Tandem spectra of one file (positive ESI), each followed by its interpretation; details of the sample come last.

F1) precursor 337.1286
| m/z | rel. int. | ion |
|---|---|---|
| 79.054 | 7 | C6H7+ |
| 83.049 | 3 |  |
| 91.054 | 5 | C7H7+ |
| 93.070 | 13 | C7H9+ |
| 95.049 | 7 | C6H7O+ |
| 97.065 | 10 | C6H9O+ |
| 99.044 | 3 |  |
| 105.070 | 33 | C8H9+ |
| 107.049 | 10 | C7H7O+ |
| 117.070 | 6 | C9H9+ |
| 119.086 | 3 | C9H11+ |
| 121.065 | 48 | C8H9O+ |
| 125.060 | 6 |  |
| 129.070 | 3 | C10H9+ |
| 131.086 | 11 | C10H11+ |
| 133.065 | 25 | C9H9O+ |
| 133.101 | 3 | C10H13+ |
| 141.070 | 4 | C11H9+ |
| 143.086 | 6 | C11H11+ |
| 145.065 | 13 | C10H9O+ |
| 145.101 | 57 | C11H13+ |
| 154.078 | 5 |  |
| 155.086 | 8 | C12H11+ |
| 158.073 | 16 |  |
| 159.081 | 20 | C11H11O+ |
| 159.117 | 23 | C12H15+ |
| 169.101 | 13 | C13H13+ |
| 172.088 | 6 |  |
| 173.096 | 100 | C12H13O+ |
| 179.086 | 9 |  |
| 182.073 | 4 |  |
| 187.112 | 55 | C13H15O+ |
| 197.096 | 28 | C14H13O+ |
| 205.123 | 7 |  |
| 215.107 | 48 | C14H15O2+ |
| 233.117 | 13 |  |
-> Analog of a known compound (C=C(C)C(=O)OC1CC(C)(O)C(=O)CC(O)C(C)=CC2OC(=O)C(=C)C21); mass difference -28.0313, -C2H4. (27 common, 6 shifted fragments) Likely C17H20O7, observed as [M+H]+. The link is tentative. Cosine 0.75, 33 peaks. tR 3.4 min.

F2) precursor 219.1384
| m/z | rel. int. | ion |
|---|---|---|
| 79.055 | 2 |  |
| 81.070 | 8 | C6H9+ |
| 91.054 | 2 |  |
| 93.070 | 5 | C7H9+ |
| 95.086 | 1 |  |
| 105.070 | 9 | C8H9+ |
| 107.085 | 4 | C8H11+ |
| 113.060 | 3 |  |
| 117.070 | 10 | C9H9+ |
| 119.086 | 11 | C9H11+ |
| 129.070 | 2 |  |
| 130.077 | 1 |  |
| 131.086 | 21 | C10H11+ |
| 133.101 | 4 |  |
| 144.093 | 4 |  |
| 145.101 | 9 | C11H13+ |
| 149.096 | 2 |  |
| 157.102 | 8 | C12H13+ |
| 158.109 | 2 |  |
| 159.117 | 100 | C12H15+ |
| 161.132 | 1 |  |
| 163.075 | 1 |  |
| 173.133 | 23 | C13H17+ |
| 177.091 | 3 |  |
| 201.127 | 1 |  |
| 201.164 | 2 |  |
| 219.138 | 28 | C14H19O2+ (precursor) |
-> The ion is C14H19O2+. tR 3.4 min.

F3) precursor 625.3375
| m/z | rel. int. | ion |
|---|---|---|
| 91.908 | 9 |  |
| 95.049 | 93 | C6H7O+ |
| 95.086 | 11 | C7H11+ |
| 97.028 | 7 | C5H5O2+ |
| 97.065 | 39 | C6H9O+ |
| 107.085 | 9 | C8H11+ |
| 109.101 | 9 | C8H13+ |
| 111.081 | 21 | C7H11O+ |
| 119.086 | 12 | C9H11+ |
| 121.101 | 10 | C9H13+ |
| 123.080 | 22 | C8H11O+ |
| 133.101 | 8 | C10H13+ |
| 135.080 | 39 | C9H11O+ |
| 137.096 | 9 | C9H13O+ |
| 149.096 | 25 | C10H13O+ |
| 151.076 | 8 | C9H11O2+ |
| 157.102 | 9 | C12H13+ |
| 159.117 | 25 | C12H15+ |
| 161.096 | 28 | C11H13O+ |
| 165.091 | 7 | C10H13O2+ |
| 171.117 | 11 | C13H15+ |
| 173.097 | 21 | C12H13O+ |
| 175.112 | 29 | C12H15O+ |
| 177.127 | 26 | C12H17O+ |
| 187.112 | 23 | C13H15O+ |
| 189.127 | 7 | C13H17O+ |
| 201.129 | 7 |  |
| 203.144 | 7 | C14H19O+ |
| 211.148 | 10 | C16H19+ |
| 325.214 | 19 |  |
| 445.275 | 21 | C30H37O3+ |
| 463.286 | 23 | C30H39O4+ |
| 481.296 | 9 | C30H41O5+ |
| 559.303 | 25 | C35H43O6+ |
| 607.321 | 19 |  |
| 625.341 | 100 | C36H49O9+ (precursor) |
-> The ion is C36H49O9+. tR 3.5 min.

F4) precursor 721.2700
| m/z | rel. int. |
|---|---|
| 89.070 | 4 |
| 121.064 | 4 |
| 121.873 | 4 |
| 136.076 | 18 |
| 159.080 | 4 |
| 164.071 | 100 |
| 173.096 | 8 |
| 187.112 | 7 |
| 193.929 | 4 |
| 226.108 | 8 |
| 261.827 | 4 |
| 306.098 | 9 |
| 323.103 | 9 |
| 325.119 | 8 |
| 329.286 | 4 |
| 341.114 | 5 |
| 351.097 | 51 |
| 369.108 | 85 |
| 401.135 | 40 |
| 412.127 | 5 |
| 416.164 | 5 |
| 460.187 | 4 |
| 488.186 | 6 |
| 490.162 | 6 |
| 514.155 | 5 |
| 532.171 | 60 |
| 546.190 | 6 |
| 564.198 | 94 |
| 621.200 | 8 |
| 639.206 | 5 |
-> Not annotated. tR 3.3 min.

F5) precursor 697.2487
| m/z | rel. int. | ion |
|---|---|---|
| 148.037 | 4 | C6H7NNaO2+ |
| 150.092 | 3 | C9H12NO+ |
| 172.073 | 10 | C9H11NNaO+ |
| 179.055 | 27 | C6H11O6+ |
| 288.087 | 3 | C15H14NO5+ |
| 316.081 | 6 | C16H14NO6+ |
| 317.090 | 10 | C17H14N2NaO3+ |
| 329.090 | 3 |  |
| 341.111 | 3 |  |
| 347.099 | 1 |  |
| 360.073 | 10 | C17H14NO8+ |
| 361.080 | 17 |  |
| 435.155 | 1 |  |
| 437.172 | 4 |  |
| 450.145 | 3 |  |
| 464.159 | 3 |  |
| 465.166 | 19 |  |
| 466.175 | 13 |  |
| 468.151 | 1 |  |
| 482.170 | 3 |  |
| 484.184 | 3 | C26H27N3NaO5+ |
| 496.185 | 3 |  |
| 497.192 | 3 |  |
| 509.156 | 29 |  |
| 510.163 | 10 | C27H25N3NaO6+ |
| 516.139 | 2 |  |
| 540.175 | 1 |  |
| 541.182 | 6 |  |
| 542.190 | 13 |  |
| 548.162 | 4 | C26H27N3NaO9+ |
| 603.223 | 3 |  |
| 617.238 | 1 |  |
| 621.232 | 5 |  |
| 653.262 | 4 |  |
| 665.223 | 20 | C34H34N4NaO9+ |
| 697.248 | 100 | C35H38N4NaO10+ (precursor) |
-> C35H38N4NaO10+; most likely C35H38N4O10 as [M+Na]+. No structure assigned. Likely class: Tetrapyrroles and derivatives. tR 3.4 min.

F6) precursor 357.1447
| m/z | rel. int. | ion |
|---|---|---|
| 138.091 | 8 | C8H12NO+ |
| 150.091 | 3 |  |
| 172.039 | 2 |  |
| 188.035 | 3 |  |
| 204.066 | 14 | C11H10NO3+ |
| 206.045 | 100 | C10H8NO4+ |
| 208.060 | 2 |  |
| 220.061 | 61 | C11H10NO4+ |
| 267.074 | 1 |  |
| 282.100 | 4 |  |
| 285.101 | 1 |  |
| 297.124 | 12 | C17H17N2O3+ |
| 310.095 | 2 |  |
| 311.138 | 1 |  |
| 325.119 | 7 | C18H17N2O4+ |
| 329.150 | 2 |  |
| 339.133 | 12 | C19H19N2O4+ |
| 343.129 | 2 |  |
| 357.144 | 23 | C19H21N2O5+ (precursor) |
-> The ion is C19H21N2O5+. tR 3.6 min.

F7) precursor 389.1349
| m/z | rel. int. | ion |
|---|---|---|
| 108.081 | 5 | C7H10N+ |
| 124.076 | 2 |  |
| 136.040 | 4 |  |
| 136.076 | 37 | C8H10NO+ |
| 150.092 | 6 | C9H12NO+ |
| 154.050 | 15 | C7H8NO3+ |
| 160.040 | 6 | C9H6NO2+ |
| 164.071 | 8 | C9H10NO2+ |
| 173.109 | 1 |  |
| 178.050 | 1 |  |
| 198.092 | 3 |  |
| 201.102 | 3 |  |
| 206.046 | 1 |  |
| 213.103 | 2 |  |
| 226.073 | 1 |  |
| 229.097 | 1 |  |
| 241.097 | 16 | C14H13N2O2+ |
| 242.082 | 1 |  |
| 259.108 | 19 | C14H15N2O3+ |
| 261.123 | 1 |  |
| 269.091 | 12 | C15H13N2O3+ |
| 277.119 | 10 | C14H17N2O4+ |
| 287.103 | 84 | C15H15N2O4+ |
| 305.113 | 100 | C15H17N2O5+ |
| 311.101 | 5 |  |
| 329.113 | 24 | C17H17N2O5+ |
| 329.149 | 1 |  |
| 339.097 | 7 | C18H15N2O5+ |
| 357.108 | 76 | C18H17N2O6+ |
-> C19H21N2O7+; most likely C19H20N2O7 as [M+H]+. No structure assigned. tR 3.3 min.

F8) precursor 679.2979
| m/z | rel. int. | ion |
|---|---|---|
| 108.081 | 21 | C7H10N+ |
| 122.060 | 29 | C7H8NO+ |
| 122.096 | 3 |  |
| 136.076 | 15 | C8H10NO+ |
| 140.071 | 24 | C7H10NO2+ |
| 146.060 | 5 | C9H8NO+ |
| 150.091 | 63 | C9H12NO+ |
| 152.071 | 5 | C8H10NO2+ |
| 158.081 | 25 | C7H12NO3+ |
| 160.040 | 4 | C9H6NO2+ |
| 164.071 | 88 | C9H10NO2+ |
| 166.087 | 7 | C9H12NO2+ |
| 172.039 | 20 | C10H6NO2+ |
| 182.081 | 81 | C9H12NO3+ |
| 190.050 | 10 | C10H8NO3+ |
| 204.066 | 100 | C11H10NO3+ |
| 243.114 | 7 | C14H15N2O2+ |
| 281.128 | 7 | C17H17N2O2+ |
| 283.145 | 7 | C17H19N2O2+ |
| 285.123 | 24 | C16H17N2O3+ |
| 301.120 | 8 |  |
| 302.121 | 9 |  |
| 303.133 | 37 | C16H19N2O4+ |
| 309.123 | 38 | C18H17N2O3+ |
| 319.130 | 11 | C16H19N2O5+ |
| 320.132 | 5 |  |
| 321.144 | 14 | C16H21N2O5+ |
| 325.119 | 7 | C18H17N2O4+ |
| 327.134 | 12 | C18H19N2O4+ |
| 341.114 | 4 |  |
| 341.150 | 16 | C19H21N2O4+ |
| 353.114 | 10 | C19H17N2O5+ |
| 448.185 | 2 |  |
| 490.198 | 33 | C27H28N3O6+ |
| 522.224 | 3 |  |
| 661.282 | 3 |  |
-> C35H43N4O10+; most likely C35H42N4O10 as [M+H]+. No structure assigned. tR 3.4 min.

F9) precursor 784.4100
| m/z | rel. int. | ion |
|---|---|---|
| 84.075 | 6 |  |
| 85.028 | 6 | C4H5O2+ |
| 95.086 | 23 | C7H11+ |
| 113.096 | 100 | C7H13O+ |
| 127.039 | 21 | C6H7O3+ |
| 135.081 | 6 | C9H11O+ |
| 149.108 | 5 |  |
| 166.955 | 6 |  |
| 167.107 | 13 | C10H15O2+ |
| 185.118 | 9 | C10H17O3+ |
| 187.112 | 8 | C13H15O+ |
| 193.005 | 5 |  |
| 240.829 | 5 |  |
| 268.080 | 6 |  |
| 402.070 | 6 |  |
| 420.752 | 5 |  |
| 465.300 | 23 | C30H41O4+ |
| 483.312 | 85 | C30H43O5+ |
| 501.320 | 75 | C30H45O6+ |
| 683.341 | 85 | C38H51O11+ |
| 710.625 | 6 |  |
| 743.361 | 64 |  |
| 775.554 | 8 |  |
-> C39H62NO15+; most likely C39H58O15 as [M+NH4]+. No structure assigned. tR 3.4 min.

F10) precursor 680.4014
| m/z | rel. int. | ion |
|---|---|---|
| 81.034 | 18 | C5H5O+ |
| 81.070 | 40 | C6H9+ |
| 95.086 | 13 | C7H11+ |
| 105.070 | 33 | C8H9+ |
| 107.086 | 18 | C8H11+ |
| 119.085 | 13 | C9H11+ |
| 121.065 | 30 | C8H9O+ |
| 123.080 | 12 | C8H11O+ |
| 133.065 | 30 | C9H9O+ |
| 133.101 | 15 | C10H13+ |
| 135.081 | 14 | C9H11O+ |
| 145.101 | 55 | C11H13+ |
| 147.117 | 34 | C11H15+ |
| 149.096 | 21 | C10H13O+ |
| 159.117 | 23 | C12H15+ |
| 161.132 | 12 | C12H17+ |
| 171.117 | 15 | C13H15+ |
| 173.096 | 100 | C12H13O+ |
| 173.132 | 12 | C13H17+ |
| 187.112 | 63 | C13H15O+ |
| 189.128 | 55 | C13H17O+ |
| 197.096 | 21 | C14H13O+ |
| 205.123 | 28 | C13H17O2+ |
| 215.107 | 97 | C14H15O2+ |
| 233.117 | 73 | C14H17O3+ |
| 283.206 | 14 | C20H27O+ |
| 307.206 | 20 | C22H27O+ |
| 325.217 | 61 | C22H29O2+ |
| 337.128 | 12 | C17H21O7+ |
| 343.228 | 29 | C22H31O3+ |
| 367.227 | 32 | C24H31O3+ |
| 385.238 | 39 | C24H33O4+ |
| 423.290 | 13 | C28H39O3+ |
| 441.301 | 16 | C28H41O4+ |
| 465.300 | 37 |  |
| 483.311 | 99 | C30H43O5+ |
-> C36H58NO11+; most likely C36H54O11 as [M+NH4]+. No structure assigned. Likely class: Steroids and steroid derivatives. tR 3.3 min.

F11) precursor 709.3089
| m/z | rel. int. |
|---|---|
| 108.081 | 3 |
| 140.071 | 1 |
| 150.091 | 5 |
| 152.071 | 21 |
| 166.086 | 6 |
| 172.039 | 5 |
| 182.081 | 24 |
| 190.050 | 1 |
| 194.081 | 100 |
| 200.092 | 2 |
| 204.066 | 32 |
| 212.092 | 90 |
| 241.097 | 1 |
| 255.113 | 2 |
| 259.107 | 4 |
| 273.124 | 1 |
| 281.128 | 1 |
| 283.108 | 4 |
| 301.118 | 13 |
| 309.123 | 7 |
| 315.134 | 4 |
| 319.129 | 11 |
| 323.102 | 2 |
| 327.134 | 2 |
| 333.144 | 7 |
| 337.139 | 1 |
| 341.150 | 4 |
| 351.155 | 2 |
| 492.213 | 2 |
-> Not annotated. tR 3.3 min.

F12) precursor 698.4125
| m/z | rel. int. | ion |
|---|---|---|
| 81.070 | 3 |  |
| 95.086 | 20 | C7H11+ |
| 97.065 | 3 |  |
| 97.101 | 2 |  |
| 107.086 | 4 |  |
| 109.065 | 3 |  |
| 111.044 | 6 | C6H7O2+ |
| 113.096 | 100 | C7H13O+ |
| 121.101 | 4 | C9H13+ |
| 123.080 | 10 | C8H11O+ |
| 125.096 | 3 |  |
| 135.080 | 2 |  |
| 139.112 | 4 | C9H15O+ |
| 141.091 | 7 | C8H13O2+ |
| 145.101 | 3 |  |
| 147.117 | 3 |  |
| 149.096 | 8 | C10H13O+ |
| 159.117 | 3 |  |
| 163.112 | 6 | C11H15O+ |
| 167.107 | 19 | C10H15O2+ |
| 171.117 | 3 |  |
| 175.112 | 3 |  |
| 185.117 | 8 | C10H17O3+ |
| 187.112 | 4 |  |
| 189.128 | 6 | C13H17O+ |
| 283.169 | 2 |  |
| 343.191 | 3 |  |
| 369.206 | 2 |  |
| 405.279 | 3 |  |
| 409.238 | 5 |  |
| 423.290 | 3 |  |
| 427.248 | 3 |  |
| 447.289 | 4 |  |
| 465.300 | 20 |  |
| 483.311 | 61 |  |
| 501.321 | 87 | C30H45O6+ |
-> C36H60NO12+; most likely C36H56O12 as [M+NH4]+. No structure assigned. tR 3.2 min.
Possible structures for C36H56O12 [M+NH4]+ (probability): CC(C)(O)CCC(=O)C(C)(O)C1C(O)CC2(C)C3CC=C4C(CC(OC5OC(CO)C(O)C(O)C5O)C(=O)C4(C)C)C3(C)C(=O)CC12C: 0.13 | other: 0.87

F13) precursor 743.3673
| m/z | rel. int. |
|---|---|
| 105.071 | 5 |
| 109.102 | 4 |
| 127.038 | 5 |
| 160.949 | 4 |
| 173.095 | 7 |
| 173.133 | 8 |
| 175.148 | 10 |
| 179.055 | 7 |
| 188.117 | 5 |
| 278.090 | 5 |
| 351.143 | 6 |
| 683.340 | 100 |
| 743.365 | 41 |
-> No confident match or formula. tR 3.5 min.

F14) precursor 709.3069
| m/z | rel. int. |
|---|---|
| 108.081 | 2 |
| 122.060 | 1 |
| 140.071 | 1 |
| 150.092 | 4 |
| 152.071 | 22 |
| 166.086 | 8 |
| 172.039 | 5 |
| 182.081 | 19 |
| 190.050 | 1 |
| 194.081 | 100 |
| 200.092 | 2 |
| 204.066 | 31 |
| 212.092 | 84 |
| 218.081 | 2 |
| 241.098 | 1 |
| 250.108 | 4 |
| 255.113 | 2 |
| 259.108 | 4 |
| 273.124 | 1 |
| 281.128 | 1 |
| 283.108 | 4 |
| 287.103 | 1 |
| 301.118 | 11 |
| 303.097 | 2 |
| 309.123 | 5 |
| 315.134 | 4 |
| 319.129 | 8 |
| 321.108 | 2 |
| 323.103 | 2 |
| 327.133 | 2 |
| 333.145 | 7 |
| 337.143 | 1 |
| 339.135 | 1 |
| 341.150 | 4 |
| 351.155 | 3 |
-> No confident match or formula. tR 3.3 min.

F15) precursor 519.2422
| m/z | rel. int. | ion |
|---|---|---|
| 85.015 | 1 |  |
| 127.039 | 2 |  |
| 236.173 | 2 |  |
| 250.119 | 1 |  |
| 271.188 | 28 | C13H28NaO4+ |
| 286.935 | 1 |  |
| 299.183 | 11 | C14H28NaO5+ |
| 415.231 | 8 |  |
| 433.241 | 33 | C19H38NaO9+ |
| 475.251 | 100 | C21H40NaO10+ |
| 519.242 | 73 | C22H40NaO12+ (precursor) |
-> C22H40NaO12+; most likely C22H40O12 as [M+Na]+. No structure assigned. tR 3.5 min.

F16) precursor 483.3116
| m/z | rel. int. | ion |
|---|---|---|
| 79.055 | 17 | C6H7+ |
| 81.070 | 20 | C6H9+ |
| 93.070 | 20 | C7H9+ |
| 95.085 | 27 | C7H11+ |
| 97.065 | 27 | C6H9O+ |
| 105.070 | 27 | C8H9+ |
| 107.085 | 36 | C8H11+ |
| 109.065 | 22 | C7H9O+ |
| 109.102 | 26 | C8H13+ |
| 121.101 | 34 | C9H13+ |
| 131.086 | 18 | C10H11+ |
| 133.102 | 22 | C10H13+ |
| 135.080 | 18 | C9H11O+ |
| 141.090 | 18 |  |
| 145.101 | 22 | C11H13+ |
| 147.117 | 89 | C11H15+ |
| 149.096 | 59 | C10H13O+ |
| 157.101 | 19 | C12H13+ |
| 159.117 | 26 | C12H15+ |
| 161.095 | 15 | C11H13O+ |
| 161.133 | 29 | C12H17+ |
| 167.108 | 18 |  |
| 171.116 | 20 | C13H15+ |
| 175.112 | 24 | C12H15O+ |
| 187.113 | 19 | C13H15O+ |
| 189.128 | 79 | C13H17O+ |
| 211.148 | 23 | C16H19+ |
| 217.158 | 100 | C15H21O+ |
| 235.169 | 38 | C15H23O2+ |
| 425.266 | 19 |  |
| 439.227 | 23 |  |
| 465.299 | 38 | C30H41O4+ |
-> Best ion formula, uncertain: C30H43O5+. Possibly formed in the source. tR 3.3 min.

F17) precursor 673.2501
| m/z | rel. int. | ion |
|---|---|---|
| 124.076 | 2 |  |
| 136.075 | 3 |  |
| 155.851 | 1 |  |
| 164.071 | 2 |  |
| 180.067 | 1 |  |
| 188.034 | 5 | C10H6NO3+ |
| 240.102 | 6 | C15H14NO2+ |
| 253.098 | 2 |  |
| 255.114 | 5 | C15H15N2O2+ |
| 257.129 | 7 | C15H17N2O2+ |
| 265.097 | 2 |  |
| 270.100 | 7 |  |
| 272.043 | 1 |  |
| 273.123 | 2 |  |
| 283.108 | 8 | C16H15N2O3+ |
| 293.091 | 4 |  |
| 294.066 | 2 |  |
| 294.099 | 7 |  |
| 295.107 | 6 | C17H15N2O3+ |
| 299.103 | 2 |  |
| 301.118 | 20 | C16H17N2O4+ |
| 307.072 | 10 | C17H11N2O4+ |
| 321.089 | 2 |  |
| 323.103 | 2 |  |
| 326.092 | 2 |  |
| 339.098 | 100 | C18H15N2O5+ |
| 341.114 | 2 |  |
| 349.081 | 3 |  |
| 367.093 | 30 | C19H15N2O6+ |
| 385.104 | 46 | C19H17N2O7+ |
| 502.158 | 10 | C24H26N2O10+• |
| 516.179 | 2 |  |
| 517.184 | 5 |  |
| 623.213 | 14 | C34H31N4O8+ |
| 655.245 | 2 |  |
| 673.259 | 2 | C35H37N4O10+ (precursor) |
-> C35H37N4O10+; most likely C35H36N4O10 as [M+H]+. No structure assigned. Likely class: Tetrapyrroles and derivatives. tR 3.2 min.

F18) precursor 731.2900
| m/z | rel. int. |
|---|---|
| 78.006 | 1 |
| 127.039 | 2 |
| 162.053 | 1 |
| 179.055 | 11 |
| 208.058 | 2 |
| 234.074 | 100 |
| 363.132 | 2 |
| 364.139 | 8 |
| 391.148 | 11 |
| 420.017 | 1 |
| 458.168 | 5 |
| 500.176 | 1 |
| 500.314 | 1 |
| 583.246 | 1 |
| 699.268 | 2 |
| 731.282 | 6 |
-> Not annotated. tR 3.4 min.

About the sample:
Organism or sample type: Cucumis melo
Instrument: q-exactive
Study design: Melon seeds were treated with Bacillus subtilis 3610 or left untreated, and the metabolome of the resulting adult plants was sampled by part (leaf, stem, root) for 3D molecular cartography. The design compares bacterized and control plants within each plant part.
Time: 45 days plant
Treatment: untreated seeds (control)
Material: leaf
Study: Bacterized plants 2 - control and 3610
